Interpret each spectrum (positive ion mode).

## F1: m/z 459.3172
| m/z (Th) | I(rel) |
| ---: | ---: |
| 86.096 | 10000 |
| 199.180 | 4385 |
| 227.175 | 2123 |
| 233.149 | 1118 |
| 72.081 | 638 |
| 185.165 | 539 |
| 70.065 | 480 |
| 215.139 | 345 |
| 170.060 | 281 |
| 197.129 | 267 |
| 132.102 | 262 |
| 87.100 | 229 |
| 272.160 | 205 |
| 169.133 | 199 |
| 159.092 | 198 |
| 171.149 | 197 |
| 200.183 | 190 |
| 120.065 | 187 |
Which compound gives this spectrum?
Ion formula C22H43N4O6+; adduct and structure open. Elutes at 195 s.
Peaks: 233.149 C10H21N2O4+; 227.175 C12H23N2O2+; 199.180 C11H23N2O+; 185.165 C10H21N2O+; 86.096 C5H12N+; 72.081 C4H10N+; 70.065 C4H8N+

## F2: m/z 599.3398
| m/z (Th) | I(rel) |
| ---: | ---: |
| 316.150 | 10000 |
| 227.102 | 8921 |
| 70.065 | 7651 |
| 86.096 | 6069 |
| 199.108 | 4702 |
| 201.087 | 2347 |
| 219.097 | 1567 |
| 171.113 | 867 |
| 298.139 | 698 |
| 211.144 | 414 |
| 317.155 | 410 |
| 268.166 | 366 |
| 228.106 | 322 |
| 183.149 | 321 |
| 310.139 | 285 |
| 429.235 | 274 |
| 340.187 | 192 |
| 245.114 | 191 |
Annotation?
Ion formula C27H47N6O9+; adduct and structure open. Elutes at 197 s.
Peaks: 316.150 C13H22N3O6+; 298.139 C13H20N3O5+; 227.102 C10H15N2O4+; 219.097 C8H15N2O5+; 211.144 C11H19N2O2+; 201.087 C8H13N2O4+; 199.108 C9H15N2O3+; 171.113 C8H15N2O2+; 86.096 C5H12N+; 70.065 C4H8N+

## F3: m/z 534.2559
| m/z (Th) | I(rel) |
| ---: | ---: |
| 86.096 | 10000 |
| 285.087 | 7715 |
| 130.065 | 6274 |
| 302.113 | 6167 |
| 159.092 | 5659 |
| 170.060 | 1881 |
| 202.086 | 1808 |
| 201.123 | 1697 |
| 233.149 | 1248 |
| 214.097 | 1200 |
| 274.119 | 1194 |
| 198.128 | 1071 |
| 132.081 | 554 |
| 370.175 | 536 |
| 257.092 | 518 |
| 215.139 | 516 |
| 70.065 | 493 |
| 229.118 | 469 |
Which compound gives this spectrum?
Likely formula C25H35N5O8 ([M+H]+, ion C25H36N5O8+). Elutes at 198 s.
Peaks: 370.175 C20H24N3O4+; 302.113 C15H16N3O4+; 285.087 C15H13N2O4+; 274.119 C14H16N3O3+; 257.092 C14H13N2O3+; 233.149 C10H21N2O4+; 229.118 C10H17N2O4+; 215.139 C10H19N2O3+; 214.097 C12H12N3O+; 202.086 C12H12NO2+; 201.123 C9H17N2O3+; 198.128 C14H16N+; 170.060 C11H8NO+; 159.092 C10H11N2+; 132.081 C9H10N+; 130.065 C9H8N+; 86.096 C5H12N+; 70.065 C4H8N+
Structure candidates for C25H35N5O8 [M+H]+, most likely first: CCC(C)C(NC(=O)C(CC(=O)O)NC(=O)C(N)Cc1c[nH]c2ccccc12)C(=O)NC(C(=O)O)C(C)O (in silico) (14%); CC(C)CC(NC(=O)C(CC(=O)O)NC(=O)C(N)Cc1c[nH]c2ccccc12)C(=O)NC(C(=O)O)C(C)O (in silico) (5%); something else (81%)

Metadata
Species named by the depositors: Mammalia
Instrument: Q Exactive
Sample: material: in vitro digested food; extract: 50% methanol; method: LC-MS/MS, Q Exactive, DDA
Study: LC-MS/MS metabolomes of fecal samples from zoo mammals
